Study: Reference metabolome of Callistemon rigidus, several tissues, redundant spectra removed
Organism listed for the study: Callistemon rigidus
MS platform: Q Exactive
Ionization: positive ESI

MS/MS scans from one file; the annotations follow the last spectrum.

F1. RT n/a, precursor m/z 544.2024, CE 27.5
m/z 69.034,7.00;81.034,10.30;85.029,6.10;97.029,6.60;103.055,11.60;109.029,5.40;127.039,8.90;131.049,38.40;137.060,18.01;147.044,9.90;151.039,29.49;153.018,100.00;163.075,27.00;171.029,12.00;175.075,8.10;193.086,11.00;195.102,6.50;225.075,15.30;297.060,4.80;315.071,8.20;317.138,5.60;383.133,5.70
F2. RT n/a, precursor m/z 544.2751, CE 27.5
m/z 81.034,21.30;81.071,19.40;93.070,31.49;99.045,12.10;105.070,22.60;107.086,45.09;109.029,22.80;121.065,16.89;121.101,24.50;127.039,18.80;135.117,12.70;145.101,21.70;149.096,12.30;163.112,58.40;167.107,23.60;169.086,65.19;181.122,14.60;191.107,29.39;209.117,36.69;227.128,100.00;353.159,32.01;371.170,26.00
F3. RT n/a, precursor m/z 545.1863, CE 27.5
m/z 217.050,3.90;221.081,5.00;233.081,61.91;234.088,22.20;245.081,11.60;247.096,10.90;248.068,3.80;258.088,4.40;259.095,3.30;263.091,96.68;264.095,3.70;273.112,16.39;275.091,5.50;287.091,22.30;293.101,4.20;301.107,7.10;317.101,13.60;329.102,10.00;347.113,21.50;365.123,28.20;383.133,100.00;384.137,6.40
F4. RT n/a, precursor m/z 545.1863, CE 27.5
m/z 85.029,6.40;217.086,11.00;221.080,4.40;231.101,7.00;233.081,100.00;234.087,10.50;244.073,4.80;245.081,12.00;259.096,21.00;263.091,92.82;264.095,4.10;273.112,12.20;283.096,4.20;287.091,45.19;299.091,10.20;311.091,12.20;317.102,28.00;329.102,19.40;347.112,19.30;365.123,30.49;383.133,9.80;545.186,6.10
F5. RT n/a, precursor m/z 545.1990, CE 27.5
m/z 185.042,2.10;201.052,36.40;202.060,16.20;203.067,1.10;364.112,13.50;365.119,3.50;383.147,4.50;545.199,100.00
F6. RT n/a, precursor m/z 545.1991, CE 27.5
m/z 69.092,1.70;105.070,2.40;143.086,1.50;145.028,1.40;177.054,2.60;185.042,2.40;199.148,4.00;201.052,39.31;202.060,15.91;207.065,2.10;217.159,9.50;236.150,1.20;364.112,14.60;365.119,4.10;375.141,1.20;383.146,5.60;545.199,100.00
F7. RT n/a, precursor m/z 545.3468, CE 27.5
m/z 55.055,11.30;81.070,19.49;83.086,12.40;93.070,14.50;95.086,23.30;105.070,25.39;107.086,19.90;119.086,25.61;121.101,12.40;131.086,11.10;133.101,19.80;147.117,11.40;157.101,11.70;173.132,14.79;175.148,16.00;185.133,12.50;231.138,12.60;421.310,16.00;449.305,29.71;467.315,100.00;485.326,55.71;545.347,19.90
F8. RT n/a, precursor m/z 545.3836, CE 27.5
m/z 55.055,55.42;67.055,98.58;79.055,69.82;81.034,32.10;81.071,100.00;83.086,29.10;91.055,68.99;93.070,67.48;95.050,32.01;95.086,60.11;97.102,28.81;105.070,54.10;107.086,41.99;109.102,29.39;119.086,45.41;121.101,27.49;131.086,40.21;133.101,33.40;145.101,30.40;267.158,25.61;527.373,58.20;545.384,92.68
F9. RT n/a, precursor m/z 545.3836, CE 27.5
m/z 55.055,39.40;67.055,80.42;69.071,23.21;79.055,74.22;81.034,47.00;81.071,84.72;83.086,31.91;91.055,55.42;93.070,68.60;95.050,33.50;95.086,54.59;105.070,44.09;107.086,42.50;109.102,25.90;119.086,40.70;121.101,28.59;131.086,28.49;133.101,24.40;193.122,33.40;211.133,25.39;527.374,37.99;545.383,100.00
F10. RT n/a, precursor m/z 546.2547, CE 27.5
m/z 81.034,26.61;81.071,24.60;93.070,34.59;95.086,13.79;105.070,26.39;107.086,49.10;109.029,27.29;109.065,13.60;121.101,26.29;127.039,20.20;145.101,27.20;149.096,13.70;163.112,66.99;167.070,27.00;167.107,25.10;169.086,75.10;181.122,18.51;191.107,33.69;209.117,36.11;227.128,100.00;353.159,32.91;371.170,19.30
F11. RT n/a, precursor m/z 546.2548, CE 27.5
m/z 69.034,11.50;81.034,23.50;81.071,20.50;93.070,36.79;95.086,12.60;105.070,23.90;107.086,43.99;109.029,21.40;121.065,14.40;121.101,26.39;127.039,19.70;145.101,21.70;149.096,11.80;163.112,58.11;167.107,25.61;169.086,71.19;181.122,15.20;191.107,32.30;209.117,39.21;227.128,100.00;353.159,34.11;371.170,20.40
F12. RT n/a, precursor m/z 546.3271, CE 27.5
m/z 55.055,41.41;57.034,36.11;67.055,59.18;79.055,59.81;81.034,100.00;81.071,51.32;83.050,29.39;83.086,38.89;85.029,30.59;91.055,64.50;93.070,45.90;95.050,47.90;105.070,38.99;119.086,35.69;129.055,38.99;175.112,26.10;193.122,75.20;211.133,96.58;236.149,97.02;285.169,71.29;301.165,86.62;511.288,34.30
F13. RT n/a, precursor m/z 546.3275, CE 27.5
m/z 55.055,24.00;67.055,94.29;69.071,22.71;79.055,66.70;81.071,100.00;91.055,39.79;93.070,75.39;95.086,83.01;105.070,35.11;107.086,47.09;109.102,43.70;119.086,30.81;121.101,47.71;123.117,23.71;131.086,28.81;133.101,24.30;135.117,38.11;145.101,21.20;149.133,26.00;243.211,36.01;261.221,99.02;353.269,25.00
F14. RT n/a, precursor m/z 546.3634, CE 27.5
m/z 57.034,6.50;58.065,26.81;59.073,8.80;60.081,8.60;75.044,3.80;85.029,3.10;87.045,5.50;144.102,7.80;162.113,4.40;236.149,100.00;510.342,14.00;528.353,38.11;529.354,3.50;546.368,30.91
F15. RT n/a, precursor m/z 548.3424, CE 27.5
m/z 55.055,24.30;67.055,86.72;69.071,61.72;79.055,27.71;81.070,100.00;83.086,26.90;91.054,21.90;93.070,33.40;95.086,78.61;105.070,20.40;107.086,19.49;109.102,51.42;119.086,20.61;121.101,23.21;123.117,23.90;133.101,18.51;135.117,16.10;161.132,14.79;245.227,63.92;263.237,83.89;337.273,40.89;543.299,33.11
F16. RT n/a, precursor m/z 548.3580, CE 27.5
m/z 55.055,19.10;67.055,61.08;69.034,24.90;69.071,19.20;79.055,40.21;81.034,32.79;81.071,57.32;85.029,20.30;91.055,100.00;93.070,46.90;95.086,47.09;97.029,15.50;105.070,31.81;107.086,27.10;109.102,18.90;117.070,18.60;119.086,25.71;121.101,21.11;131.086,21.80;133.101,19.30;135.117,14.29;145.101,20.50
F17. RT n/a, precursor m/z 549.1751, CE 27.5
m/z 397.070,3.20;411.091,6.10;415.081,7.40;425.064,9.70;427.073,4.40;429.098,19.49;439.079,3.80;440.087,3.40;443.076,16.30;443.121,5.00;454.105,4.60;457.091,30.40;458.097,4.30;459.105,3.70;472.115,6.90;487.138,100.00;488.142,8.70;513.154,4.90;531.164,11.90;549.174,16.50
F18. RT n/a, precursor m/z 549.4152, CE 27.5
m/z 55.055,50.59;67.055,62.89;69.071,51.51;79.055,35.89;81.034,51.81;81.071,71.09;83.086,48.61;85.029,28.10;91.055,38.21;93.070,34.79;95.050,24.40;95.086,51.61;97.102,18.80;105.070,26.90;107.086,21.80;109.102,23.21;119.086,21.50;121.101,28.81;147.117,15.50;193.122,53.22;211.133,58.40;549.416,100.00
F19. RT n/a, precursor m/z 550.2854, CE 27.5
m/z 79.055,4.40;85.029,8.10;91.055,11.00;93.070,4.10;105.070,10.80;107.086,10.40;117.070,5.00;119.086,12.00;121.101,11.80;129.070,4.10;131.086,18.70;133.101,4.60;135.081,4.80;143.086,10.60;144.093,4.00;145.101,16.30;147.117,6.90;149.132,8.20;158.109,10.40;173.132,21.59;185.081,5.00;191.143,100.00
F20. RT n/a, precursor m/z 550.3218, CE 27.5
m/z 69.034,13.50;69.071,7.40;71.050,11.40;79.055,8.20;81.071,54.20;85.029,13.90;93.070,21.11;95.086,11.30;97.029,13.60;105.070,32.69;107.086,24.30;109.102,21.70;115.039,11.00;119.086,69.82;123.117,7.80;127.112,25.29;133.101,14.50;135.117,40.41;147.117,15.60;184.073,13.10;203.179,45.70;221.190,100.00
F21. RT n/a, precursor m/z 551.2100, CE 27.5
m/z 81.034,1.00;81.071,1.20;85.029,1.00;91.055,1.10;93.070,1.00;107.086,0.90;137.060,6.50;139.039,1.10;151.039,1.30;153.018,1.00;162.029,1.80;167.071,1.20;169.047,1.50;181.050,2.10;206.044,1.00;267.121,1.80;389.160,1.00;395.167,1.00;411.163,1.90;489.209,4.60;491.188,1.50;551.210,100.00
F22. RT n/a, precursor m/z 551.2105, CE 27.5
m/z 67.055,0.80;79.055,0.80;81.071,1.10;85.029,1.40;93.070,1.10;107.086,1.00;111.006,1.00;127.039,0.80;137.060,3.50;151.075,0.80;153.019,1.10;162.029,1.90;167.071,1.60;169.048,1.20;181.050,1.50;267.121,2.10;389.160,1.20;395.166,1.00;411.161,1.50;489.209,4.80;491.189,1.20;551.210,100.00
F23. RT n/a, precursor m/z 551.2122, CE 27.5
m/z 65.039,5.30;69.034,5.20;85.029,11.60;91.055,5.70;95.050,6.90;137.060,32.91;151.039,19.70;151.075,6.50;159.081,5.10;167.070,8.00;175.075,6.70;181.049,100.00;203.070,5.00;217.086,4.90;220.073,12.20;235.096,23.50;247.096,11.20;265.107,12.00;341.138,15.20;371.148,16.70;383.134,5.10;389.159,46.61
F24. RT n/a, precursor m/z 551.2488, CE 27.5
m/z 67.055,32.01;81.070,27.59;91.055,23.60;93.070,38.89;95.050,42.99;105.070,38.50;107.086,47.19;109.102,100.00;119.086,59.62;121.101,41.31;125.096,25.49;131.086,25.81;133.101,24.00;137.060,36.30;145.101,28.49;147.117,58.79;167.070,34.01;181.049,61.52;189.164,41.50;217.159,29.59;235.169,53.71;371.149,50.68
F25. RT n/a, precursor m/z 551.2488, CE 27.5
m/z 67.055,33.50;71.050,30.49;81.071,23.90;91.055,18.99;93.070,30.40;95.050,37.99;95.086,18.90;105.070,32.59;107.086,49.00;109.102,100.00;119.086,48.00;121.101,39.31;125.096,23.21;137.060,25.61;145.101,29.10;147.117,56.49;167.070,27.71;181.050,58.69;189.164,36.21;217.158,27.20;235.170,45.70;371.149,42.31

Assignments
F1 (544.2024): Ion C24H34NO13+, likely [M+NH4]+ of C24H30O13; structure open.
Peak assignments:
- 315.071 C13H15O9+
- 297.060 C13H13O8+
- 195.102 C11H15O3+
- 193.086 C11H13O3+
- 175.075 C11H11O2+
- 171.029 C7H7O5+
- 163.075 C10H11O2+
- 153.018 C7H5O4+
- 151.039 C8H7O3+
- 147.044 C9H7O2+
- 137.060 C8H9O2+
- 131.049 C9H7O+
- 127.039 C6H7O3+
- 109.029 C6H5O2+
- 103.055 C8H7+
- 97.029 C5H5O2+
- 85.029 C4H5O2+
- 81.034 C5H5O+
- 69.034 C4H5O+
F2 (544.2751): Ion C26H42NO11+, likely [M+NH4]+ of C26H38O11; structure open.
Peak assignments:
- 371.170 C18H27O8+
- 353.159 C18H25O7+
- 227.128 C12H19O4+
- 209.117 C12H17O3+
- 191.107 C12H15O2+
- 181.122 C11H17O2+
- 169.086 C9H13O3+
- 167.107 C10H15O2+
- 163.112 C11H15O+
- 149.096 C10H13O+
- 145.101 C11H13+
- 135.117 C10H15+
- 127.039 C6H7O3+
- 121.101 C9H13+
- 121.065 C8H9O+
- 109.029 C6H5O2+
- 107.086 C8H11+
- 105.070 C8H9+
- 99.045 C5H7O2+
- 93.070 C7H9+
- 81.071 C6H9+
- 81.034 C5H5O+
F3 (545.1863): Ion C24H33O14+, likely [M+H]+ of C24H32O14; structure open.
Peak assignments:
- 383.133 C18H23O9+
- 365.123 C18H21O8+
- 347.113 C18H19O7+
- 317.101 C17H17O6+
- 301.107 C17H17O5+
- 293.101 C15H17O6+
- 287.091 C16H15O5+
- 275.091 C15H15O5+
- 273.112 C16H17O4+
- 263.091 C14H15O5+
- 247.096 C14H15O4+
- 245.081 C14H13O4+
- 234.088 C13H14O4+•
- 233.081 C13H13O4+
- 221.081 C12H13O4+
F4 (545.1863): Ion C24H33O14+, likely [M+H]+ of C24H32O14; structure open.
Peak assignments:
- 545.186 C24H33O14+ precursor
- 383.133 C18H23O9+
- 365.123 C18H21O8+
- 347.112 C18H19O7+
- 317.102 C17H17O6+
- 299.091 C17H15O5+
- 287.091 C16H15O5+
- 283.096 C17H15O4+
- 273.112 C16H17O4+
- 263.091 C14H15O5+
- 259.096 C15H15O4+
- 245.081 C14H13O4+
- 233.081 C13H13O4+
- 231.101 C14H15O3+
- 221.080 C12H13O4+
- 217.086 C13H13O3+
- 85.029 C4H5O2+
F5 (545.1990): Ion C26H34NaO11+, likely [M+Na]+ of C26H34O11; structure open. Class: Lignan glycosides.
Peak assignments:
- 545.199 C26H34NaO11+ precursor
- 383.147 C20H24NaO6+
- 364.112 C16H21NaO8+•
- 202.060 C10H11NaO3+•
- 201.052 C10H10NaO3+
- 185.042 C6H10NaO5+
F6 (545.1991): Ion C26H34NaO11+, likely [M+Na]+ of C26H34O11; structure open. Class: Lignan glycosides.
Peak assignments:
- 545.199 C26H34NaO11+ precursor
- 383.146 C20H24NaO6+
- 364.112 C16H21NaO8+•
- 217.159 C15H21O+
- 207.065 C11H11O4+
- 202.060 C10H11NaO3+•
- 201.052 C10H10NaO3+
- 199.148 C15H19+
- 185.042 C6H10NaO5+
- 177.054 C10H9O3+
- 105.070 C8H9+
F7 (545.3468): Ion C32H49O7+, likely [M+H]+ of C32H48O7; structure open.
Peak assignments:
- 545.347 C32H49O7+ precursor
- 485.326 C30H45O5+ (C2H4O2 lost)
- 467.315 C30H43O4+ (C2H6O3 lost)
- 449.305 C30H41O3+ (C2H8O4 lost)
- 421.310 C29H41O2+
- 231.138 C15H19O2+
- 185.133 C14H17+
- 175.148 C13H19+
- 173.132 C13H17+
- 157.101 C12H13+
- 147.117 C11H15+
- 133.101 C10H13+
- 131.086 C10H11+
- 121.101 C9H13+
- 119.086 C9H11+
- 107.086 C8H11+
- 105.070 C8H9+
- 95.086 C7H11+
- 93.070 C7H9+
- 83.086 C6H11+
- 81.070 C6H9+
- 55.055 C4H7+
F8 (545.3836): The ion is C33H53O6+.
Peak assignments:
- 545.384 C33H53O6+ precursor
- 527.373 C33H51O5+ (H2O lost)
- 267.158 C15H23O4+
- 145.101 C11H13+
- 133.101 C10H13+
- 131.086 C10H11+
- 121.101 C9H13+
- 119.086 C9H11+
- 109.102 C8H13+
- 107.086 C8H11+
- 105.070 C8H9+
- 97.102 C7H13+
- 95.086 C7H11+
- 95.050 C6H7O+
- 93.070 C7H9+
- 91.055 C7H7+
- 83.086 C6H11+
- 81.071 C6H9+
- 81.034 C5H5O+
- 79.055 C6H7+
- 67.055 C5H7+
- 55.055 C4H7+
F9 (545.3836): The ion is C33H53O6+.
Peak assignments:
- 545.383 C33H53O6+ precursor
- 527.374 C33H51O5+ (H2O lost)
- 211.133 C12H19O3+
- 193.122 C12H17O2+
- 133.101 C10H13+
- 131.086 C10H11+
- 121.101 C9H13+
- 119.086 C9H11+
- 109.102 C8H13+
- 107.086 C8H11+
- 105.070 C8H9+
- 95.086 C7H11+
- 95.050 C6H7O+
- 93.070 C7H9+
- 91.055 C7H7+
- 83.086 C6H11+
- 81.071 C6H9+
- 81.034 C5H5O+
- 79.055 C6H7+
- 69.071 C5H9+
- 67.055 C5H7+
- 55.055 C4H7+
F10 (546.2547): Ion C25H40NO12+, likely [M+NH4]+ of C25H36O12; structure open.
Peak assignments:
- 371.170 C18H27O8+
- 353.159 C18H25O7+
- 227.128 C12H19O4+
- 209.117 C12H17O3+
- 191.107 C12H15O2+
- 181.122 C11H17O2+
- 169.086 C9H13O3+
- 167.107 C10H15O2+
- 167.070 C9H11O3+
- 163.112 C11H15O+
- 149.096 C10H13O+
- 145.101 C11H13+
- 127.039 C6H7O3+
- 121.101 C9H13+
- 109.065 C7H9O+
- 109.029 C6H5O2+
- 107.086 C8H11+
- 105.070 C8H9+
- 95.086 C7H11+
- 93.070 C7H9+
- 81.071 C6H9+
- 81.034 C5H5O+
F11 (546.2548): Ion C25H40NO12+, likely [M+NH4]+ of C25H36O12; structure open.
Peak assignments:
- 371.170 C18H27O8+
- 353.159 C18H25O7+
- 227.128 C12H19O4+
- 209.117 C12H17O3+
- 191.107 C12H15O2+
- 181.122 C11H17O2+
- 169.086 C9H13O3+
- 167.107 C10H15O2+
- 163.112 C11H15O+
- 149.096 C10H13O+
- 145.101 C11H13+
- 127.039 C6H7O3+
- 121.101 C9H13+
- 121.065 C8H9O+
- 109.029 C6H5O2+
- 107.086 C8H11+
- 105.070 C8H9+
- 95.086 C7H11+
- 93.070 C7H9+
- 81.071 C6H9+
- 81.034 C5H5O+
- 69.034 C4H5O+
F12 (546.3271): The ion is C27H48NO10+.
Peak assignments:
- 301.165 C15H25O6+
- 285.169 C15H25O5+
- 236.149 C10H22NO5+
- 211.133 C12H19O3+
- 193.122 C12H17O2+
- 175.112 C12H15O+
- 129.055 C6H9O3+
- 119.086 C9H11+
- 105.070 C8H9+
- 95.050 C6H7O+
- 93.070 C7H9+
- 91.055 C7H7+
- 85.029 C4H5O2+
- 83.086 C6H11+
- 83.050 C5H7O+
- 81.071 C6H9+
- 81.034 C5H5O+
- 79.055 C6H7+
- 67.055 C5H7+
- 57.034 C3H5O+
- 55.055 C4H7+
F13 (546.3275): Ion C27H48NO10+, likely [M+NH4]+ of C27H44O10; structure open. Class: Fatty Acyls.
Peak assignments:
- 353.269 C21H37O4+
- 261.221 C18H29O+
- 243.211 C18H27+
- 149.133 C11H17+
- 145.101 C11H13+
- 135.117 C10H15+
- 133.101 C10H13+
- 131.086 C10H11+
- 123.117 C9H15+
- 121.101 C9H13+
- 119.086 C9H11+
- 109.102 C8H13+
- 107.086 C8H11+
- 105.070 C8H9+
- 95.086 C7H11+
- 93.070 C7H9+
- 91.055 C7H7+
- 81.071 C6H9+
- 79.055 C6H7+
- 69.071 C5H9+
- 67.055 C5H7+
- 55.055 C4H7+
F14 (546.3634): Tentative composition C28H52NO9+.
Peak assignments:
- 546.368 C28H52NO9+ precursor
- 528.353 C28H50NO8+ (H2O lost)
- 510.342 C28H48NO7+ (2 H2O lost)
- 236.149 C10H22NO5+
- 162.113 C7H16NO3+
- 144.102 C7H14NO2+
- 87.045 C4H7O2+
- 60.081 C3H10N+
- 58.065 C3H8N+
- 57.034 C3H5O+
F15 (548.3424): Ion C27H50NO10+, likely [M+NH4]+ of C27H46O10; structure open. Class: Fatty Acyls.
Structure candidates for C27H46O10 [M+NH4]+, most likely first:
- CCCCCC=CCC=CCCCCCCCC(=O)OCC(O)COC1OC(C(=O)O)C(O)C(O)C1O, p=0.20
- other, p=0.80
Peak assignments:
- 337.273 C21H37O3+
- 263.237 C18H31O+
- 245.227 C18H29+
- 161.132 C12H17+
- 135.117 C10H15+
- 133.101 C10H13+
- 123.117 C9H15+
- 121.101 C9H13+
- 119.086 C9H11+
- 109.102 C8H13+
- 107.086 C8H11+
- 105.070 C8H9+
- 95.086 C7H11+
- 93.070 C7H9+
- 91.054 C7H7+
- 83.086 C6H11+
- 81.070 C6H9+
- 79.055 C6H7+
- 69.071 C5H9+
- 67.055 C5H7+
- 55.055 C4H7+
F16 (548.3580): The ion is C31H50NO7+.
Peak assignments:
- 145.101 C11H13+
- 135.117 C10H15+
- 133.101 C10H13+
- 131.086 C10H11+
- 121.101 C9H13+
- 119.086 C9H11+
- 117.070 C9H9+
- 109.102 C8H13+
- 107.086 C8H11+
- 105.070 C8H9+
- 97.029 C5H5O2+
- 95.086 C7H11+
- 93.070 C7H9+
- 91.055 C7H7+
- 85.029 C4H5O2+
- 81.071 C6H9+
- 81.034 C5H5O+
- 79.055 C6H7+
- 69.071 C5H9+
- 69.034 C4H5O+
- 67.055 C5H7+
- 55.055 C4H7+
F17 (549.1751): Level 4: C23H24F3N8O3P | [M+H]+.
F18 (549.4152): The ion is C33H57O6+. Class: Glycerolipids.
Peak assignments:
- 549.416 C33H57O6+ precursor
- 211.133 C12H19O3+
- 193.122 C12H17O2+
- 147.117 C11H15+
- 121.101 C9H13+
- 119.086 C9H11+
- 109.102 C8H13+
- 107.086 C8H11+
- 105.070 C8H9+
- 97.102 C7H13+
- 95.086 C7H11+
- 95.050 C6H7O+
- 93.070 C7H9+
- 91.055 C7H7+
- 85.029 C4H5O2+
- 83.086 C6H11+
- 81.071 C6H9+
- 81.034 C5H5O+
- 79.055 C6H7+
- 69.071 C5H9+
- 67.055 C5H7+
- 55.055 C4H7+
F19 (550.2854): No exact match. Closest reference: a known compound, CC(C=CC1(O)C(C)CC(=O)CC1(C)C)OC1OC(COC2OCC(O)C(O)C2O)C(O)C(O)C1O ([M+NH4]+ 538.2858), shifted by +12.0000 (+C). Formula C25H40O12, [M+NH4]+. The formula is firmer than the structure.
Peak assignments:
- 191.143 C13H19O+
- 173.132 C13H17+
- 158.109 C12H14+•
- 149.132 C11H17+
- 147.117 C11H15+
- 145.101 C11H13+
- 143.086 C11H11+
- 135.081 C9H11O+
- 133.101 C10H13+
- 131.086 C10H11+
- 129.070 C10H9+
- 121.101 C9H13+
- 119.086 C9H11+
- 117.070 C9H9+
- 107.086 C8H11+
- 105.070 C8H9+
- 93.070 C7H9+
- 91.055 C7H7+
- 85.029 C4H5O2+
- 79.055 C6H7+
F20 (550.3218): The ion is C26H48NO11+.
Peak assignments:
- 221.190 C15H25O+
- 203.179 C15H23+
- 184.073 C9H12O4+•
- 147.117 C11H15+
- 135.117 C10H15+
- 133.101 C10H13+
- 127.112 C8H15O+
- 123.117 C9H15+
- 119.086 C9H11+
- 115.039 C5H7O3+
- 109.102 C8H13+
- 107.086 C8H11+
- 105.070 C8H9+
- 97.029 C5H5O2+
- 95.086 C7H11+
- 93.070 C7H9+
- 85.029 C4H5O2+
- 81.071 C6H9+
- 79.055 C6H7+
- 71.050 C4H7O+
- 69.071 C5H9+
- 69.034 C4H5O+
F21 (551.2100): Ion C25H36NaO12+, likely [M+Na]+ of C25H36O12; structure open.
Peak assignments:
- 551.210 C25H36NaO12+ precursor
- 491.188 C23H32NaO10+ (C2H4O2 lost)
- 489.209 C24H34NaO9+ (CH2O3 lost)
- 411.163 C18H28NaO9+
- 395.167 C18H28NaO8+
- 389.160 C21H25O7+
- 267.121 C12H20NaO5+
- 181.050 C9H9O4+
- 169.047 C6H10NaO4+
- 167.071 C9H11O3+
- 162.029 C7H7NaO3+•
- 153.018 C7H5O4+
- 151.039 C8H7O3+
- 139.039 C7H7O3+
- 137.060 C8H9O2+
- 107.086 C8H11+
- 93.070 C7H9+
- 91.055 C7H7+
- 85.029 C4H5O2+
- 81.071 C6H9+
- 81.034 C5H5O+
F22 (551.2105): Ion C25H36NaO12+, likely [M+Na]+ of C25H36O12; structure open.
Peak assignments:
- 551.210 C25H36NaO12+ precursor
- 491.189 C23H32NaO10+ (C2H4O2 lost)
- 489.209 C24H34NaO9+ (CH2O3 lost)
- 389.160 C21H25O7+
- 267.121 C12H20NaO5+
- 181.050 C9H9O4+
- 169.048 C6H10NaO4+
- 167.071 C9H11O3+
- 162.029 C7H7NaO3+•
- 153.019 C7H5O4+
- 151.075 C9H11O2+
- 137.060 C8H9O2+
- 127.039 C6H7O3+
- 111.006 C3H4NaO3+
- 107.086 C8H11+
- 93.070 C7H9+
- 85.029 C4H5O2+
- 81.071 C6H9+
- 79.055 C6H7+
- 67.055 C5H7+
F23 (551.2122): The ion is C27H35O12+. Class: Lignan glycosides.
Peak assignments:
- 389.159 C21H25O7+
- 383.134 C18H23O9+
- 371.148 C21H23O6+
- 341.138 C20H21O5+
- 265.107 C14H17O5+
- 247.096 C14H15O4+
- 235.096 C13H15O4+
- 220.073 C12H12O4+•
- 217.086 C13H13O3+
- 203.070 C12H11O3+
- 181.049 C9H9O4+
- 175.075 C11H11O2+
- 167.070 C9H11O3+
- 159.081 C11H11O+
- 151.075 C9H11O2+
- 151.039 C8H7O3+
- 137.060 C8H9O2+
- 95.050 C6H7O+
- 91.055 C7H7+
- 85.029 C4H5O2+
- 69.034 C4H5O+
- 65.039 C5H5+
F24 (551.2488): The ion is C28H39O11+.
Peak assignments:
- 371.149 C21H23O6+
- 235.169 C15H23O2+
- 217.159 C15H21O+
- 189.164 C14H21+
- 181.049 C9H9O4+
- 167.070 C9H11O3+
- 147.117 C11H15+
- 145.101 C11H13+
- 137.060 C8H9O2+
- 133.101 C10H13+
- 131.086 C10H11+
- 125.096 C8H13O+
- 121.101 C9H13+
- 119.086 C9H11+
- 109.102 C8H13+
- 107.086 C8H11+
- 105.070 C8H9+
- 95.050 C6H7O+
- 93.070 C7H9+
- 91.055 C7H7+
- 81.070 C6H9+
- 67.055 C5H7+
F25 (551.2488): The ion is C28H39O11+.
Peak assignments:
- 371.149 C21H23O6+
- 235.170 C15H23O2+
- 217.158 C15H21O+
- 189.164 C14H21+
- 181.050 C9H9O4+
- 167.070 C9H11O3+
- 147.117 C11H15+
- 145.101 C11H13+
- 137.060 C8H9O2+
- 125.096 C8H13O+
- 121.101 C9H13+
- 119.086 C9H11+
- 109.102 C8H13+
- 107.086 C8H11+
- 105.070 C8H9+
- 95.086 C7H11+
- 95.050 C6H7O+
- 93.070 C7H9+
- 91.055 C7H7+
- 81.071 C6H9+
- 71.050 C4H7O+
- 67.055 C5H7+
